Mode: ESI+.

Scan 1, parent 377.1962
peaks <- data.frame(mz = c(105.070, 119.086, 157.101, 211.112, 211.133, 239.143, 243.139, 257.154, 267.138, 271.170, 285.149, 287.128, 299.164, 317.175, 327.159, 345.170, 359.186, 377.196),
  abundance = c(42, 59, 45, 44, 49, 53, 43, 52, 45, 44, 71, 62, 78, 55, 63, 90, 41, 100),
  ion = c("C8H9+", "C9H11+", "C12H13+", "C15H15O+", "C12H19O3+", "C17H19O+", "C16H19O2+", "C17H21O2+", "C18H19O2+", "C18H23O2+", "C18H21O3+", "C17H19O4+", "C19H23O3+", "C19H25O4+", "C20H23O4+", "C20H25O5+", "C21H27O5+", "precursor"))
Annotation: Ion formula C21H29O6+; adduct and structure open. tR 9.3 min.

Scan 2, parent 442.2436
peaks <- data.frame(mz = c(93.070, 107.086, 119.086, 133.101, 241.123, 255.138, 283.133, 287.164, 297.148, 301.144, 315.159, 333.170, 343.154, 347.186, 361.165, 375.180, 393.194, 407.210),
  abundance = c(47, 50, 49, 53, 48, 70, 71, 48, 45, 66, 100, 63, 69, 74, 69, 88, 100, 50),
  ion = c("C7H9+", "C8H11+", "C9H11+", "C10H13+", "C16H17O2+", NA, NA, NA, "C19H21O3+", NA, "C19H23O4+", "C19H25O5+", "C20H23O5+", "C20H27O5+", "C20H25O6+", "C21H27O6+", NA, NA))
Annotation: C22H36NO8+; most likely C22H32O8 as [M+NH4]+. No structure assigned. tR 9.4 min.

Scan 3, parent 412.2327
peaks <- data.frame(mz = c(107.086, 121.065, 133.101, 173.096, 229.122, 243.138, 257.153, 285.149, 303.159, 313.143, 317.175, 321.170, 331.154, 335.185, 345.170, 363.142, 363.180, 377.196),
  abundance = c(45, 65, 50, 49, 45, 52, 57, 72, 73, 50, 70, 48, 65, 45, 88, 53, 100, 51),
  ion = c("C8H11+", "C8H9O+", "C10H13+", "C12H13O+", NA, NA, NA, "C18H21O3+", "C18H23O4+", "C19H21O4+", "C19H25O4+", "C18H25O5+", "C19H23O5+", "C19H27O5+", "C20H25O5+", NA, "C20H27O6+", "C21H29O6+"))
Annotation: C21H34NO7+; most likely C21H30O7 as [M+NH4]+. No structure assigned. tR 9.4 min.

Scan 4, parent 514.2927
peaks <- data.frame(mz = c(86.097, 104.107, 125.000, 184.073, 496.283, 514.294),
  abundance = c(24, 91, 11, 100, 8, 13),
  ion = c("C5H12N+", "C5H14NO+", "C2H6O4P+", "C5H15NO4P+", "C26H43NO6P+", "precursor"))
Annotation: Lipid: LPC 18:5 (C26H44NO7P, [M+H]+). The chain is known only by its carbons and double bonds. tR 9.4 min.

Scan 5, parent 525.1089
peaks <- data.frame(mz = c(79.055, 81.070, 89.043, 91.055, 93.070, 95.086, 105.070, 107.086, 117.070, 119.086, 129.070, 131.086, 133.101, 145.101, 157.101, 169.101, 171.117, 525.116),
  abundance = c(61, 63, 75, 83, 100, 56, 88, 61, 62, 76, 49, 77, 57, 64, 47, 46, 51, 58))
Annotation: Unassigned. tR 9.4 min.

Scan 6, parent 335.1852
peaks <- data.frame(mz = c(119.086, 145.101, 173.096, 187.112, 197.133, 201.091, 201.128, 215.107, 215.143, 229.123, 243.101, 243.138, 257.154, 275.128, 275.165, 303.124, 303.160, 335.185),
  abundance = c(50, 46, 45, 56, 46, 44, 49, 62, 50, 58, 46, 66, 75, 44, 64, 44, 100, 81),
  ion = c("C9H11+", "C11H13+", "C12H13O+", "C13H15O+", "C15H17+", "C13H13O2+", "C14H17O+", "C14H15O2+", "C15H19O+", "C15H17O2+", NA, "C16H19O2+", "C17H21O2+", "C16H19O4+", "C17H23O3+", NA, "C18H23O4+", "precursor"))
Annotation: Ion formula C19H27O5+; adduct and structure open. tR 9.4 min.

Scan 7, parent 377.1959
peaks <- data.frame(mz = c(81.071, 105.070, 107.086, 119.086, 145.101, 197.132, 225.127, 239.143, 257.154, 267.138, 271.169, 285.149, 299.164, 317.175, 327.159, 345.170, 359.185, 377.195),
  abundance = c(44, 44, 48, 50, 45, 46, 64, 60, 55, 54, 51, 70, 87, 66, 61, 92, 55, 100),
  ion = c("C6H9+", "C8H9+", "C8H11+", "C9H11+", "C11H13+", "C15H17+", "C16H17O+", "C17H19O+", "C17H21O2+", "C18H19O2+", "C18H23O2+", "C18H21O3+", "C19H23O3+", "C19H25O4+", "C20H23O4+", "C20H25O5+", "C21H27O5+", "precursor"))
Annotation: Ion formula C21H29O6+; adduct and structure open. Likely class: Prenol lipids. tR 9.4 min.

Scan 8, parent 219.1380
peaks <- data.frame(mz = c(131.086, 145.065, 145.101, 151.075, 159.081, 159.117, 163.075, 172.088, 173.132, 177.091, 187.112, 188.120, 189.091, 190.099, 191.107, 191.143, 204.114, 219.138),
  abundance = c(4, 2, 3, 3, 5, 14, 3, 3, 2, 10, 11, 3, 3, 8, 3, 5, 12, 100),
  ion = c("C10H11+", "C10H9O+", "C11H13+", "C9H11O2+", "C11H11O+", "C12H15+", "C10H11O2+", "C12H12O+•", "C13H17+", "C11H13O2+", "C13H15O+", "C13H16O+•", "C12H13O2+", "C12H14O2+•", "C12H15O2+", "C13H19O+", "C13H16O2+•", "precursor"))
Annotation: Ion formula C14H19O2+; adduct and structure open. tR 9.5 min.

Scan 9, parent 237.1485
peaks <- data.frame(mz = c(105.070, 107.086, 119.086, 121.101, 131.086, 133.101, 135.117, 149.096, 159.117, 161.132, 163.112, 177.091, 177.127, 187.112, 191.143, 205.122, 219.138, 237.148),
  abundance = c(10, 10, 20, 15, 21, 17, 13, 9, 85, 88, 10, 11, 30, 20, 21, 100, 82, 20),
  ion = c("C8H9+", "C8H11+", "C9H11+", "C9H13+", "C10H11+", "C10H13+", "C10H15+", "C10H13O+", "C12H15+", "C12H17+", "C11H15O+", "C11H13O2+", "C12H17O+", "C13H15O+", "C13H19O+", "C13H17O2+", "C14H19O2+", "precursor"))
Annotation: C14H21O3+; most likely C14H20O3 as [M+H]+. No structure assigned. tR 9.5 min.

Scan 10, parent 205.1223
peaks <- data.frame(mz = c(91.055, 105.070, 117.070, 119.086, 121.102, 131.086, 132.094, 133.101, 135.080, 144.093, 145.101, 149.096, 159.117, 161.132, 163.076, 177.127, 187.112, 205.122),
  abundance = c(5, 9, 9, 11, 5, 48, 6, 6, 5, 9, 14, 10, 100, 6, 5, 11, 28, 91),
  ion = c("C7H7+", "C8H9+", "C9H9+", "C9H11+", "C9H13+", "C10H11+", NA, "C10H13+", "C9H11O+", NA, "C11H13+", "C10H13O+", "C12H15+", "C12H17+", "C10H11O2+", "C12H17O+", "C13H15O+", "precursor"))
Annotation: Ion formula C13H17O2+; adduct and structure open. tR 9.5 min.

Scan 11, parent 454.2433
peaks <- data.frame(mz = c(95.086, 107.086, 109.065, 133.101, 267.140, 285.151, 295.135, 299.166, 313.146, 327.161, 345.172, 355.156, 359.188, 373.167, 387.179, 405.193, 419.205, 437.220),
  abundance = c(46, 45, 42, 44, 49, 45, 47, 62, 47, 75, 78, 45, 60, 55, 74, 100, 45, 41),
  ion = c("C7H11+", "C8H11+", "C7H9O+", "C10H13+", NA, NA, NA, NA, NA, NA, NA, "C21H23O5+", "C21H27O5+", "C21H25O6+", NA, "C22H29O7+", NA, "C23H33O8+"))
Annotation: C23H36NO8+; most likely C23H32O8 as [M+NH4]+. No structure assigned. tR 9.5 min.

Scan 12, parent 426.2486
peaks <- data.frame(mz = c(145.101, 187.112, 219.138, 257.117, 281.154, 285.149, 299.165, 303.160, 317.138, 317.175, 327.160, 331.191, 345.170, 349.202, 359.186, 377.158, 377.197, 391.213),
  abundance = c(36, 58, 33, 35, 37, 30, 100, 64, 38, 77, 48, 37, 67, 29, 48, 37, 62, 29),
  ion = c("C11H13+", "C13H15O+", "C14H19O2+", NA, "C19H21O2+", NA, "C19H23O3+", NA, NA, "C19H25O4+", "C20H23O4+", "C20H27O4+", "C20H25O5+", "C20H29O5+", "C21H27O5+", NA, "C21H29O6+", "C22H31O6+"))
Annotation: C22H36NO7+; most likely C22H32O7 as [M+NH4]+. No structure assigned. tR 9.5 min.

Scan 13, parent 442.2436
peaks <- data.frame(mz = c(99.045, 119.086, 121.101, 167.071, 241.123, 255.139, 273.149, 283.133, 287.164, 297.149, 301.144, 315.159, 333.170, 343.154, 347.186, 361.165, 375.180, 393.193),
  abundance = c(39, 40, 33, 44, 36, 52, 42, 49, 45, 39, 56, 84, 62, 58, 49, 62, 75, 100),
  ion = c("C5H7O2+", "C9H11+", "C9H13+", "C9H11O3+", "C16H17O2+", NA, NA, NA, NA, "C19H21O3+", NA, "C19H23O4+", "C19H25O5+", "C20H23O5+", "C20H27O5+", "C20H25O6+", "C21H27O6+", "C21H29O7+"))
Annotation: C22H36NO8+; most likely C22H32O8 as [M+NH4]+. No structure assigned. tR 9.5 min.

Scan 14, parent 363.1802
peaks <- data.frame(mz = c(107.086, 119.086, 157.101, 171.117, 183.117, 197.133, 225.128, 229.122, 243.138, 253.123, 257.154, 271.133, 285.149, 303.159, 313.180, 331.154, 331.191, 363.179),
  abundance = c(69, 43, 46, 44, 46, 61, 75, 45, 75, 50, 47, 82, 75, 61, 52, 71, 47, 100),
  ion = c("C8H11+", "C9H11+", "C12H13+", "C13H15+", "C14H15+", "C15H17+", "C16H17O+", "C15H17O2+", "C16H19O2+", "C17H17O2+", "C17H21O2+", "C17H19O3+", "C18H21O3+", "C18H23O4+", NA, "C19H23O5+", NA, "precursor"))
Annotation: Ion formula C20H27O6+; adduct and structure open. tR 9.5 min.

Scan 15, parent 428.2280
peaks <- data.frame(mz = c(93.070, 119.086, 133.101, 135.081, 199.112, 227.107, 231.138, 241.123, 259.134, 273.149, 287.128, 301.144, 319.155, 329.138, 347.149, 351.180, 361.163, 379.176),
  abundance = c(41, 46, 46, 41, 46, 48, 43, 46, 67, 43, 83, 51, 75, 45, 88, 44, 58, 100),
  ion = c("C7H9+", "C9H11+", "C10H13+", "C9H11O+", "C14H15O+", "C15H15O2+", NA, NA, NA, NA, NA, "C18H21O4+", "C18H23O5+", "C19H21O5+", "C19H23O6+", "C19H27O6+", NA, "C20H27O7+"))
Annotation: C21H34NO8+; most likely C21H30O8 as [M+NH4]+. No structure assigned. tR 9.6 min.

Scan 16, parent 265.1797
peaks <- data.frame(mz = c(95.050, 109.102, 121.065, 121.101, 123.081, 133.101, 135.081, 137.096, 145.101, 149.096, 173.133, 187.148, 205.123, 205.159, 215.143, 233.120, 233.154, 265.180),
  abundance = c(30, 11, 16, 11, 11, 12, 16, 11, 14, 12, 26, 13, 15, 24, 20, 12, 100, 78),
  ion = c("C6H7O+", "C8H13+", "C8H9O+", "C9H13+", "C8H11O+", "C10H13+", "C9H11O+", "C9H13O+", "C11H13+", "C10H13O+", "C13H17+", "C14H19+", "C13H17O2+", "C14H21O+", "C15H19O+", NA, "C15H21O2+", "precursor"))
Annotation: C16H25O3+; most likely C16H24O3 as [M+H]+. No structure assigned. tR 9.6 min.

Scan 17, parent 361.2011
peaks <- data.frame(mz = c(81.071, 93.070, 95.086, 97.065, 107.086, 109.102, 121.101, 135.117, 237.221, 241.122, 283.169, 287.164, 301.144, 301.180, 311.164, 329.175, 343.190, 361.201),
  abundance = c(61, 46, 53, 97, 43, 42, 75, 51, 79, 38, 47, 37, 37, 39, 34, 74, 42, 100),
  ion = c("C6H9+", "C7H9+", "C7H11+", "C6H9O+", "C8H11+", "C8H13+", "C9H13+", "C10H15+", NA, "C16H17O2+", "C19H23O2+", "C18H23O3+", "C18H21O4+", "C19H25O3+", "C20H23O3+", "C20H25O4+", "C21H27O4+", "precursor"))
Annotation: Ion formula C21H29O5+; adduct and structure open. tR 9.6 min.

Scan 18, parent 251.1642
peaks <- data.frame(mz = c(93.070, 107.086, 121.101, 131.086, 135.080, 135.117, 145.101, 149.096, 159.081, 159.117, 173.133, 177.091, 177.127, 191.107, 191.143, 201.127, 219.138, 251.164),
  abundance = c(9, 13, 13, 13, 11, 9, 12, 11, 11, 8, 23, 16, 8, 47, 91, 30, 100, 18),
  ion = c("C7H9+", "C8H11+", "C9H13+", "C10H11+", "C9H11O+", "C10H15+", "C11H13+", "C10H13O+", NA, "C12H15+", "C13H17+", "C11H13O2+", "C12H17O+", "C12H15O2+", "C13H19O+", "C14H17O+", "C14H19O2+", "precursor"))
Annotation: C15H23O3+; most likely C15H22O3 as [M+H]+. No structure assigned. tR 9.6 min.

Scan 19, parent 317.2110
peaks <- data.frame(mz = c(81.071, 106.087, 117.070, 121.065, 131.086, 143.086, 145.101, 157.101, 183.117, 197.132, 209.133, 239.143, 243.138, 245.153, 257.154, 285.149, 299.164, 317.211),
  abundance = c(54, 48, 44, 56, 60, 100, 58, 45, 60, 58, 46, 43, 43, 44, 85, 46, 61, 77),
  ion = c("C6H9+", NA, "C9H9+", "C8H9O+", "C10H11+", "C11H11+", "C11H13+", "C12H13+", "C14H15+", "C15H17+", NA, "C17H19O+", "C16H19O2+", NA, "C17H21O2+", NA, NA, "precursor"))
Annotation: Ion formula C20H29O3+; adduct and structure open. tR 9.7 min.

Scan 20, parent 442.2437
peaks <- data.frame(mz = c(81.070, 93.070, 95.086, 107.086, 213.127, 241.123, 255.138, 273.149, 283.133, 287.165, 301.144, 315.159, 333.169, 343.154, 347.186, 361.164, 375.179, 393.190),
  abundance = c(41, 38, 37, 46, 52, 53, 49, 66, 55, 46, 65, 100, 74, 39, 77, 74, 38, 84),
  ion = c("C6H9+", "C7H9+", "C7H11+", "C8H11+", "C15H17O+", "C16H17O2+", NA, NA, NA, NA, NA, "C19H23O4+", "C19H25O5+", "C20H23O5+", "C20H27O5+", NA, NA, NA))
Annotation: C22H36NO8+; most likely C22H32O8 as [M+NH4]+. No structure assigned. tR 9.8 min.

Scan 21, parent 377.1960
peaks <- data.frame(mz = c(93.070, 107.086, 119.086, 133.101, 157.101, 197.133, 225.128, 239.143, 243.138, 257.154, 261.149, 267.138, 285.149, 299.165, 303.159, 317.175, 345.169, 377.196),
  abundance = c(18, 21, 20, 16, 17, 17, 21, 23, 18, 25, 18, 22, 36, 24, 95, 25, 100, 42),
  ion = c("C7H9+", "C8H11+", "C9H11+", "C10H13+", "C12H13+", "C15H17+", "C16H17O+", "C17H19O+", "C16H19O2+", "C17H21O2+", "C16H21O3+", "C18H19O2+", "C18H21O3+", "C19H23O3+", "C18H23O4+", "C19H25O4+", "C20H25O5+", "precursor"))
Annotation: C21H29O6+; most likely C21H28O6 as [M+H]+. No structure assigned. tR 9.8 min.

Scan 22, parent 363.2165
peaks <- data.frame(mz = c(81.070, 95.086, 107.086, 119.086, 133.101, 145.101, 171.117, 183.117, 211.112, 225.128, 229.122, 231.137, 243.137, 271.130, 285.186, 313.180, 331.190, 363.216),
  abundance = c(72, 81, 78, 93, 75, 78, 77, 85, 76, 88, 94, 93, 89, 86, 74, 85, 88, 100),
  ion = c("C6H9+", "C7H11+", "C8H11+", "C9H11+", "C10H13+", "C11H13+", "C13H15+", "C14H15+", NA, NA, "C15H17O2+", NA, NA, NA, "C19H25O2+", "C20H25O3+", NA, "precursor"))
Annotation: Ion formula C21H31O5+; adduct and structure open. tR 9.9 min.

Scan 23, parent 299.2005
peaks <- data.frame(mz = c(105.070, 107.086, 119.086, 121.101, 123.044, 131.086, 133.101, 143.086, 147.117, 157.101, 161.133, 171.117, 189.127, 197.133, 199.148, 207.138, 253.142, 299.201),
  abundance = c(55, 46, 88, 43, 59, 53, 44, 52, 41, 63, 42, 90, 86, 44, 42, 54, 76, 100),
  ion = c("C8H9+", "C8H11+", "C9H11+", "C9H13+", "C7H7O2+", "C10H11+", "C10H13+", "C11H11+", "C11H15+", "C12H13+", "C12H17+", "C13H15+", "C13H17O+", "C15H17+", "C15H19+", "C13H19O2+", NA, "precursor"))
Annotation: Ion formula C20H27O2+; adduct and structure open. tR 9.9 min.

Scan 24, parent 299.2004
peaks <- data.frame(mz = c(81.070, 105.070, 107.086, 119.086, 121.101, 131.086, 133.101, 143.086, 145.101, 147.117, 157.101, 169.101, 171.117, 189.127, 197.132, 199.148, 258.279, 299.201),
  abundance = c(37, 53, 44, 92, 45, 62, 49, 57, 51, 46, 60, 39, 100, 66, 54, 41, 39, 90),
  ion = c("C6H9+", "C8H9+", "C8H11+", "C9H11+", "C9H13+", "C10H11+", "C10H13+", "C11H11+", "C11H13+", "C11H15+", "C12H13+", "C13H13+", "C13H15+", "C13H17O+", "C15H17+", "C15H19+", NA, "precursor"))
Annotation: Ion formula C20H27O2+; adduct and structure open. tR 10.0 min.

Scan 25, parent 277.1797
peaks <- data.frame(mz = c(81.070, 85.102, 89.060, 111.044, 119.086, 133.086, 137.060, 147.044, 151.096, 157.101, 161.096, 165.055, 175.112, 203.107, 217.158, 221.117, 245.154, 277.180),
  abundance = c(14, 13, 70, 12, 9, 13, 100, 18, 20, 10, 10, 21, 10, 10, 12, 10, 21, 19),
  ion = c("C6H9+", "C6H13+", NA, "C6H7O2+", "C9H11+", NA, "C8H9O2+", "C9H7O2+", NA, "C12H13+", "C11H13O+", "C9H9O3+", "C12H15O+", "C13H15O2+", "C15H21O+", "C13H17O3+", "C16H21O2+", "precursor"))
Annotation: Ion formula C17H25O3+; adduct and structure open. tR 10.0 min.

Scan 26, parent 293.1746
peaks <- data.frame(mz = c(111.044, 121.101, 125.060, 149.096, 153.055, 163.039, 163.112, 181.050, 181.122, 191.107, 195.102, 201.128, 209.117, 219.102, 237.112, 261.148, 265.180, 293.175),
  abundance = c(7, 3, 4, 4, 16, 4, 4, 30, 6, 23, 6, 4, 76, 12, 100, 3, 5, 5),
  ion = c("C6H7O2+", NA, NA, NA, "C8H9O3+", "C9H7O3+", "C11H15O+", "C9H9O4+", "C11H17O2+", "C12H15O2+", "C11H15O3+", NA, "C12H17O3+", "C13H15O3+", "C13H17O4+", NA, "C16H25O3+", "precursor"))
Annotation: Ion formula C17H25O4+; adduct and structure open. tR 10.1 min.

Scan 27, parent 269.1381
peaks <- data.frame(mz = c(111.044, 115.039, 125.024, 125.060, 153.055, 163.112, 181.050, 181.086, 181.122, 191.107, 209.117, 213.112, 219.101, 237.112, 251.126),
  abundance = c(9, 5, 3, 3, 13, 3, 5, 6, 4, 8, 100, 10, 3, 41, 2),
  ion = c("C6H7O2+", "C5H7O3+", NA, NA, "C8H9O3+", NA, "C9H9O4+", "C10H13O3+", "C11H17O2+", "C12H15O2+", "C12H17O3+", "C11H17O4+", NA, "C13H17O4+", NA))
Annotation: Ion formula C14H21O5+; adduct and structure open. tR 10.1 min.

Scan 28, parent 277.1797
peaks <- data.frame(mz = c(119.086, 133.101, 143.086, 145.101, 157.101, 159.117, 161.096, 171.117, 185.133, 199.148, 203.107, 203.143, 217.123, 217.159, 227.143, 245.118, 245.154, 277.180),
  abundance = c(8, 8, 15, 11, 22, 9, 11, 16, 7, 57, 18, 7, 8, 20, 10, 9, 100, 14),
  ion = c("C9H11+", "C10H13+", "C11H11+", "C11H13+", "C12H13+", "C12H15+", "C11H13O+", "C13H15+", "C14H17+", "C15H19+", "C13H15O2+", "C14H19O+", "C14H17O2+", "C15H21O+", "C16H19O+", NA, "C16H21O2+", "precursor"))
Annotation: Ion formula C17H25O3+; adduct and structure open. tR 10.1 min.

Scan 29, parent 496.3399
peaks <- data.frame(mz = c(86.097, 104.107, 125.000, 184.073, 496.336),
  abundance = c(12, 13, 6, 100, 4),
  ion = c("C5H12N+", "C5H14NO+", "C2H6O4P+", "C5H15NO4P+", "precursor"))
Annotation: lysophosphatidylcholine; LPC 16:0; C24H50NO7P; [M+H]+. tR 10.2 min.

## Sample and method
Source given for the study: environmental samples
MS platform: Q Exactive
Study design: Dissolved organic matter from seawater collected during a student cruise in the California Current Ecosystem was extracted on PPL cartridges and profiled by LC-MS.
Material: seawater dissolved organic matter
Setting: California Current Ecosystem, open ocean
Extract: solid-phase extraction, PPL cartridge
Project: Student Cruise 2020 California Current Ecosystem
Tags: DOM, Ocean, CCE
